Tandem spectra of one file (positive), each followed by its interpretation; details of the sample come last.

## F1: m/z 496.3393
top:
184.0726 [C5H15NO4P+]
high:
104.1064 [C5H14NO+]
mid:
496.3351 [precursor]
low:
86.0961	209.1456	258.1083	275.1484	313.2716	478.3255	479.9911
Result: Level 3: LPC 16:0 | C24H50NO7P | [M+H]+. It comes off at 560 s.

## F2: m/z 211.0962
top:
211.0954 [precursor]
high:
151.0748 [C9H11O2+ (C2H4O2 lost)]	183.1010 [C10H15O3+ (CO lost)]
mid:
95.0850 [C7H11+]	101.0227 [C4H5O3+]	109.0642 [C7H9O+]	111.0799 [C7H11O+]	123.0799 [C8H11O+ (C3H4O3 lost)]	141.0541 [C7H9O3+ (C4H6O lost)]	143.0333 [C6H7O4+ (C5H8 lost)]
low:
125.0955 [C8H13O+ (C3H2O3 lost)]	137.0591 [C8H9O2+ (C3H6O2 lost)]	137.0955 [C9H13O+ (C2H2O3 lost)]	155.1061	169.0853 [C9H13O3+ (C2H2O lost)]	169.1003	179.0695	193.0853
Result: Composition C11H15O4+; not identified further. It comes off at 564 s.

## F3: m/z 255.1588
top:
141.0906 [C8H13O2+]	181.1218 [C11H17O2+ (C3H6O2 lost)]	195.1373 [C12H19O2+ (C2H4O2 lost)]
high:
109.0644 [C7H9O+]	121.1009 [C9H13+]	137.0593 [C8H9O2+]	163.1113 [C11H15O+ (C3H8O3 lost)]	195.1009 [C11H15O3+ (C3H8O lost)]	199.0956 [C10H15O4+ (C4H8 lost)]	213.1477 [C12H21O3+ (C2H2O lost)]	223.0956	223.1317 [C13H19O3+ (CH4O lost)]
mid:
171.1162 [C13H15+ (CH8O4 lost)]	195.1169	205.1215 [C13H17O2+ (CH6O2 lost)]	213.1267	227.1421	237.1639
Result: Composition C14H23O4+; not identified further. It comes off at 565 s.

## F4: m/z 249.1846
top:
249.1838 [precursor]
high:
193.1217 [C12H17O2+ (C4H8 lost)]
low:
137.0591	165.0546	165.0906	175.0749	175.1111	189.0901	189.1269 [C13H17O+ (C3H8O lost)]	217.1225	231.1363	231.1731
Result: Composition C16H25O2+; not identified further. It comes off at 566 s.

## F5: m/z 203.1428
top:
203.1421 [precursor]
high:
161.0957 [C11H13O+ (C3H6 lost)]
mid:
175.1113 [C12H15O+ (C2H4 lost)]	185.1321 [C14H17+ (H2O lost)]
low:
157.1008	161.1314	162.0989	170.1083
Result: Composition C14H19O+; not identified further. It comes off at 566 s.

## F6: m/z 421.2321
top:
321.1425 [C12H27NaO6P+]	421.2310 [precursor]
high:
146.9812 [C2H5NaO4P+]
mid:
203.0437 [C6H13NaO4P+]	221.0541 [C6H15NaO5P+]	322.1458
low:
141.0880	147.9845	164.9918	222.0575	323.1475
Result: C18H39NaO7P+; most likely C18H39O7P as [M+Na]+. No structure assigned. Class: Organic phosphoric acids and derivatives. It comes off at 574 s.
Chance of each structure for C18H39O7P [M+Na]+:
17% Tri(butoxyethyl)phosphate, CCCCOCCOP(=O)(OCCOCCCC)OCCOCCCC
83% something else

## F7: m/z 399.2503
top:
199.0723 [C6H16O5P+]
high:
101.0955 [C6H13O+]	143.0098 [C2H8O5P+]
mid:
57.0695 [C4H9+]	83.0850 [C6H11+]	98.9835 [H4O4P+]	124.9992 [C2H6O4P+]	299.1606 [C12H28O6P+]	399.2533 [precursor]
low:
55.0538	89.0592	142.1216	225.0880 [C8H18O5P+]	243.0985 [C8H20O6P+]	339.1575	339.1939	367.1520	367.1892
Result: C18H39O7P, seen as [M+H]+. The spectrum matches Tri(butoxyethyl)phosphate, CCCCOCCOP(=O)(OCCOCCCC)OCCOCCCC (MSI level 2). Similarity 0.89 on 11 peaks. It comes off at 575 s.

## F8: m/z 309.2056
top:
221.1165 [C13H17O3+ (C5H12O lost)]	253.1426 [C14H21O4+ (C4H8 lost)]
high:
115.0384 [C5H7O3+]	309.2076 [precursor]
mid:
57.0695 [C4H9+]	85.0279 [C4H5O2+]	133.1006 [C10H13+]	161.0954 [C11H13O+]	165.0541 [C9H9O3+]	175.1110 [C12H15O+]	179.1060 [C11H15O2+]	193.1216 [C12H17O2+]	203.1059	235.1318 [C14H19O3+ (C4H10O lost)]	277.1794 [C17H25O3+ (CH4O lost)]	277.2149	291.1581	291.1941 [C18H27O3+ (H2O lost)]
Result: Composition C18H29O4+; not identified further. It comes off at 577 s.

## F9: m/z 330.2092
top:
169.1039 [C10H17S+]	229.1249 [C12H21O2S+]
high:
186.1304 [C10H20NS+]	246.1514 [C12H24NO2S+ (C5H8O lost)]	270.1877 [C15H28NOS+ (C2H4O2 lost)]
mid:
90.0544 [C3H8NO2+]	102.0908 [C5H12NO+]	135.1163 [C10H15+]	215.1094 [C11H19O2S+]
low:
57.0695 [C4H9+]	85.0643	127.0571	142.0856	157.1040	170.1077	195.1371	197.0986	330.2089 [precursor]
Result: C17H32NO3S+; most likely C17H31NO3S as [M+H]+. No structure assigned. Class: Carboxylic acids and derivatives. It comes off at 578 s.

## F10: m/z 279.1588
top:
149.0228 [C8H5O3+]
high:
223.1320 [C13H19O3+ (C3H4O lost)]
mid:
57.0695 [C4H9+]	95.0849 [C7H11+]	123.0799 [C8H11O+]	149.0955 [C10H13O+]	191.1061 [C12H15O2+ (C4H8O2 lost)]	247.1318 [C15H19O3+ (CH4O lost)]
low:
109.1006	155.1058 [C9H15O2+]	163.1112	167.0335	205.1216	219.1365	247.1674	251.1056	251.1422	261.2207
Result: C16H23O4+; most likely C16H22O4 as [M+H]+. No structure assigned. Class: Benzene and substituted derivatives. It comes off at 583 s.
Chance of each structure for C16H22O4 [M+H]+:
44% Dibutyl phthalate, CCCCOC(=O)c1ccccc1C(=O)OCCCC
9% Diisobutyl phthalate, CC(C)COC(=O)c1ccccc1C(=O)OCC(C)C
5% MEHP, CCCCC(CC)COC(=O)c1ccccc1C(=O)O
4% Octyl hydrogen phthalate, CCCCCCCCOC(=O)c1ccccc1C(=O)O
3% Di-tert-butyl phthalate, CC(C)(C)OC(=O)c1ccccc1C(=O)OC(C)(C)C
35% something else

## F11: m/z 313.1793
top:
313.1792 [precursor]
mid:
257.1164 [C16H17O3+ (C4H8 lost)]
low:
57.0695 [C4H9+]	199.1115 [C14H15O+]	211.1108 [C15H15O+]	227.1062 [C15H15O2+ (C5H10O lost)]	229.1217 [C15H17O2+ (C5H8O lost)]	239.1057 [C16H15O2+ (C4H10O lost)]	239.1413 [C17H19O+ (C3H6O2 lost)]	242.0932	253.1577 [C18H21O+ (C2H4O2 lost)]	268.1441	271.1680 [C18H23O2+ (C2H2O lost)]	281.1897	283.1682 [C19H23O2+ (CH2O lost)]	285.1843 [C19H25O2+ (CO lost)]	295.1683 [C20H23O2+ (H2O lost)]	298.1558 [C19H22O3+•]
Result: Composition C20H25O3+; not identified further. It comes off at 590 s.

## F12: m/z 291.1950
top:
235.1320 [C14H19O3+ (C4H8 lost)]	291.1950 [precursor]
high:
207.1372 [C13H19O2+ (C5H8O lost)]	249.1840 [C16H25O2+ (C2H2O lost)]	273.1469
mid:
57.0695 [C4H9+]	139.0748 [C8H11O2+]	175.1111 [C12H15O+]	189.1266 [C13H17O+]	193.1218 [C12H17O2+ (C6H10O lost)]	203.1060 [C13H15O2+ (C5H12O lost)]	207.1011 [C12H15O3+ (C6H12 lost)]	217.1214 [C14H17O2+ (C4H10O lost)]	219.1369 [C14H19O2+ (C4H8O lost)]	231.1369 [C15H19O2+ (C3H8O lost)]	234.1244	245.1526 [C16H21O2+ (C2H6O lost)]	263.1626 [C16H23O3+ (C2H4 lost)]
Result: Composition C18H27O3+; not identified further. It comes off at 591 s.

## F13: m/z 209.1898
top:
209.1893 [precursor]
high:
95.0850 [C7H11+]
mid:
85.1007 [C6H13+]	113.0956 [C7H13O+ (C7H12 lost)]
low:
57.0695 [C4H9+]	81.0694 [C6H9+]	93.0695 [C7H9+]	97.0642	97.1007 [C7H13+]	107.0851 [C8H11+]	109.1008 [C8H13+]	111.0800 [C7H11O+ (C7H14 lost)]	121.1007 [C9H13+ (C5H12O lost)]	125.0956 [C8H13O+ (C6H12 lost)]	135.1164 [C10H15+ (C4H10O lost)]	165.1632 [C12H21+ (C2H4O lost)]	167.1426 [C11H19O+ (C3H6 lost)]	191.1790 [C14H23+ (H2O lost)]
Result: Composition C14H25O+; not identified further. It comes off at 592 s.

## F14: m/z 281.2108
top:
281.2106 [precursor]
high:
115.0384 [C5H7O3+]	225.1472 [C13H21O3+ (C4H8 lost)]
mid:
57.0695 [C4H9+]	95.0849 [C7H11+]	109.1007 [C8H13+]	129.0904 [C7H13O2+]	151.1111 [C10H15O+]	153.1260 [C10H17O+]	179.1057 [C11H15O2+]	193.1214 [C12H17O2+ (C5H12O lost)]	207.1367 [C13H19O2+ (C4H10O lost)]	207.1735 [C14H23O+ (C3H6O2 lost)]	221.1149	239.1425	249.1476	249.1837 [C16H25O2+ (CH4O lost)]	263.2364
Result: Composition C17H29O3+; not identified further. It comes off at 595 s.

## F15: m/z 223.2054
top:
223.2049 [precursor]
mid:
139.1112 [C9H15O+ (C6H12 lost)]	153.1269 [C10H17O+ (C5H10 lost)]
low:
69.0331 [C4H5O+]	69.0695 [C5H9+]	81.0694 [C6H9+]	83.0487 [C5H7O+]	83.0851 [C6H11+]	95.0849 [C7H11+]	97.0642 [C6H9O+]	109.1007 [C8H13+]	111.0799 [C7H11O+]	121.1006 [C9H13+]	125.0957 [C8H13O+ (C7H14 lost)]	149.1318 [C11H17+ (C4H10O lost)]	151.1476 [C11H19+ (C4H8O lost)]	167.1425 [C11H19O+ (C4H8 lost)]	205.1944 [C15H25+ (H2O lost)]
Result: C15H27O+; most likely C15H26O as [M+H]+. No structure assigned. It comes off at 598 s.

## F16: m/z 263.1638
top:
207.1010 [C12H15O3+ (C4H8 lost)]	263.1633 [precursor]
low:
57.0696	165.0906	179.1061	207.1367	208.1046	221.1528	235.1687
Result: Composition C16H23O3+; not identified further. It comes off at 601 s.

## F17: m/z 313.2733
top:
313.2725 [precursor]
mid:
57.0695 [C4H9+]	71.0850 [C5H11+]	81.0694 [C6H9+]	83.0850 [C6H11+]	85.1007 [C6H13+]	95.0850 [C7H11+]	109.1006 [C8H13+]	257.2465 [C16H33O2+ (C3H4O lost)]
low:
57.0331 [C3H5O+]	67.0538 [C5H7+]	69.0695 [C5H9+]	97.1006 [C7H13+]	103.0748 [C5H11O2+]	123.1163 [C9H15+]	137.1319 [C10H17+]	239.2357 [C16H31O+ (C3H6O2 lost)]	257.1531
Result: Composition C19H37O3+; not identified further. Class: Glycerolipids. It comes off at 607 s.

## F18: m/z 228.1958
top:
95.0850 [C7H11+]	109.1007 [C8H13+]	175.1476 [C13H19+ (2 H2O + NH3 lost)]
high:
83.0850 [C6H11+]	97.1007 [C7H13+]	193.1582 [C13H21O+ (H2O + NH3 lost)]	210.1846 [C13H24NO+ (H2O lost)]	228.1954 [precursor]
mid:
81.0694 [C6H9+]	111.0800 [C7H11O+]	119.0850 [C9H11+]	123.1163 [C9H15+]	133.1007 [C10H13+ (C3H13NO2 lost)]	137.0956	147.1163 [C11H15+ (C2H11NO2 lost)]	149.1320 [C11H17+ (C2H9NO2 lost)]	151.1476 [C11H19+ (C2H7NO2 lost)]	211.1689 [C13H23O2+ (NH3 lost)]
Result: Composition C13H26NO2+; not identified further. Class: Fatty Acyls. It comes off at 647 s.

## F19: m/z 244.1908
top:
163.1477 [C12H19+ (CH7NO3 lost)]	181.1582 [C12H21O+ (CH5NO2 lost)]
high:
83.0851 [C6H11+]	97.1007 [C7H13+]
mid:
69.0695 [C5H9+]	81.0694 [C6H9+]	95.0851 [C7H11+]	107.0851 [C8H11+]	111.0800 [C7H11O+]	111.1165 [C8H15+]	121.1007 [C9H13+]	125.0958 [C8H13O+]	198.1846 [C12H24NO+ (CH2O2 lost)]	209.1529 [C13H21O2+ (H2O + NH3 lost)]
low:
93.0695 [C7H9+]	97.0644 [C6H9O+]	109.1009 [C8H13+]	227.1632 [C13H23O3+ (NH3 lost)]
Result: Composition C13H26NO3+; not identified further. It comes off at 647 s.

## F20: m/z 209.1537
top:
209.1525 [precursor]
low:
81.0694 [C6H9+]	95.0851 [C7H11+]	107.0849 [C8H11+]	109.1005 [C8H13+]	131.0849 [C10H11+ (C3H10O2 lost)]	135.0805 [C9H11O+ (C4H10O lost)]	149.0955 [C10H13O+ (C3H8O lost)]	149.1320 [C11H17+ (C2H4O2 lost)]	153.0541	153.0910 [C9H13O2+ (C4H8 lost)]	163.1476 [C12H19+ (CH2O2 lost)]	173.1316 [C13H17+ (2 H2O lost)]	181.1010	181.1217 [C11H17O2+ (C2H4 lost)]	191.1066	191.1423 [C13H19O+ (H2O lost)]	194.1082
Result: Composition C13H21O2+; not identified further. It comes off at 647 s.

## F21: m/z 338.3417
top:
338.3405 [precursor]
high:
97.1007 [C7H13+]	303.3036 [C22H39+ (H2O + NH3 lost)]	321.3141 [C22H41O+ (NH3 lost)]
mid:
69.0694 [C5H9+]	81.0694 [C6H9+]	83.0850 [C6H11+]	95.0850 [C7H11+]	109.1007 [C8H13+]	111.1164 [C8H15+]	114.0909 [C6H12NO+]	121.1006 [C9H13+]	128.1064 [C7H14NO+]	135.1164 [C10H15+]	139.1114 [C9H15O+]	142.1221 [C8H16NO+]	149.1320 [C11H17+]	163.1476 [C12H19+]
Result: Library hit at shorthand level: FA 22:1 amide | C22H43NO | [M+H]+. Class: fatty acid amide. It comes off at 650 s.

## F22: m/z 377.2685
top:
261.1843 [C17H25O2+]	345.2415 [C22H33O3+ (CH4O lost)]
high:
135.1164 [C10H15+]	153.1270 [C10H17O+]	231.1585 [C12H23O4+]
mid:
85.0644 [C5H9O+]	163.1113 [C11H15O+]	191.1062 [C12H15O2+]	203.1425 [C14H19O+]	262.1875	317.2467 [C21H33O2+ (C2H4O2 lost)]	346.2449
low:
165.1270 [C11H17O+]	177.1268	181.1219 [C11H17O2+]	185.1531	199.1324	377.2722
Result: C23H37O4+; most likely C23H36O4 as [M+H]+. No structure assigned. It comes off at 654 s.

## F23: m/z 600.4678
top:
89.0591 [C4H9O2+]	133.0853 [C6H13O3+]
high:
177.1115 [C8H17O4+]
mid:
57.0699 [C4H9+]	71.0852 [C5H11+]	85.1010 [C6H13+]	87.0436 [C4H7O2+]	95.0850 [C7H11+]	97.1007 [C7H13+]	109.1012 [C8H13+]	130.0860	453.3509
low:
66.0884	101.0594 [C5H9O2+]	107.0698 [C4H11O3+]	402.9571	490.6968	502.7986
Result: Composition C30H66NO10+; not identified further. Class: Organooxygen compounds. It comes off at 667 s.

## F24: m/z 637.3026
top:
545.2524 [C34H33N4O3+ (C3H8O3 lost)]
high:
573.2472 [C35H33N4O4+ (C2H8O2 lost)]	605.2733 [C36H37N4O5+ (CH4O lost)]	637.2966 [precursor]
mid:
459.2154	563.2630 [C34H35N4O4+ (C3H6O2 lost)]
low:
513.2250	519.2373	535.2657	577.2801
Result: C37H41N4O6+; most likely C37H40N4O6 as [M+H]+. No structure assigned. It comes off at 668 s.
Chance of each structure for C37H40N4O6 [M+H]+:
26% C=Cc1c(C)c2cc3nc(c(CC(=O)OC)c4nc(cc5[nH]c(cc1[nH]2)c(C)c5CC)C(C)=C4C(=O)OC)C(=CCC(=O)OC)C3C
3% C=Cc1c(C)c2cc3nc(c(CCC(=O)OC)c4nc(cc5[nH]c(cc1[nH]2)c(C)c5CC)C(C)=C4C(=O)OC)C(CCC(=O)O)=C3C
71% something else

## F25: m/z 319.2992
top:
319.2981 [precursor]
high:
95.0849 [C7H11+]	109.1006 [C8H13+]	301.2877 [C22H37+ (H2O lost)]
mid:
67.0538 [C5H7+]	81.0693 [C6H9+]	97.1005 [C7H13+]	121.1006 [C9H13+]	123.1162 [C9H15+]	135.1162 [C10H15+]	137.1318 [C10H17+]	151.1473 [C11H19+]
low:
83.0850 [C6H11+]	147.1161 [C11H15+]	149.1319 [C11H17+]	161.1319 [C12H17+]	165.1631 [C12H21+]	175.1473 [C13H19+]
Result: Composition C22H39O+; not identified further. Class: Fatty Acyls. It comes off at 686 s.

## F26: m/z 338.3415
top:
338.3407 [precursor]
high:
83.0851 [C6H11+]	97.1007 [C7H13+]	111.1163 [C8H15+]	114.0908 [C6H12NO+]	303.3037 [C22H39+ (H2O + NH3 lost)]	321.3141 [C22H41O+ (NH3 lost)]
mid:
69.0695 [C5H9+]	81.0694 [C6H9+]	95.0850 [C7H11+]	100.0752 [C5H10NO+]	109.1007 [C8H13+]	121.1007 [C9H13+]	128.1065 [C7H14NO+]	135.1163 [C10H15+]	142.1222 [C8H16NO+]	149.1320 [C11H17+]	163.1477 [C12H19+]
Result: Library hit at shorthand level: FA 22:1 amide | C22H43NO | [M+H]+. The chain is known only by its carbons and double bonds. It comes off at 690 s.

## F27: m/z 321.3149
top:
321.3137 [precursor]
high:
303.3034 [C22H39+ (H2O lost)]
mid:
69.0694 [C5H9+]	81.0693 [C6H9+]	83.0849 [C6H11+]	95.0849 [C7H11+]	97.1005 [C7H13+]	109.1006 [C8H13+]	111.1162 [C8H15+]	123.1162 [C9H15+]	135.1162 [C10H15+]	149.1319 [C11H17+]
low:
71.0850 [C5H11+]	111.0798 [C7H11O+]	121.1005 [C9H13+]	125.1318 [C9H17+]	137.1318 [C10H17+]	163.1474 [C12H19+]
Result: Composition C22H41O+; not identified further. It comes off at 691 s.

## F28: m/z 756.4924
top:
285.2411 [C17H33O3+]
high:
495.4386 [C31H59O4+]
mid:
211.2047 [C14H27O+]
low:
57.0697	71.0849	81.0691	85.1003	95.0849	97.1005	109.1005	111.1164	123.1159	137.1316	190.9988	193.1933	209.0100	229.2150	511.2484
Result: [M+NH4]+ of SQDG 14:0_14:0, C37H70O12S (rule-based lipid annotation). It comes off at 738 s.

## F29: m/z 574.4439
top:
574.4422 [precursor]
high:
334.2343 [C18H33NNaO3+]
low:
335.2374	348.2487
Result: C33H61NNaO5+; most likely C33H61NO5 as [M+Na]+. No structure assigned. Class: Carboxylic acids and derivatives. It comes off at 753 s.
Chance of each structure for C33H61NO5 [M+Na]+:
24% CC(C)CCCCCCCC=CCCC(=O)OC(CCCCCCCCCCC(C)C)CC(=O)NCC(=O)O
13% 2-[8-[(Z)-pentadec-9-enoyl]oxyhexadecanoylamino]acetic acid, CCCCCC=CCCCCCCCC(=O)OC(CCCCCCCC)CCCCCCC(=O)NCC(=O)O
63% something else

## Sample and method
Source given for the study: environmental samples
Mass spectrometer: LTQ Orbitrap Elite
Material: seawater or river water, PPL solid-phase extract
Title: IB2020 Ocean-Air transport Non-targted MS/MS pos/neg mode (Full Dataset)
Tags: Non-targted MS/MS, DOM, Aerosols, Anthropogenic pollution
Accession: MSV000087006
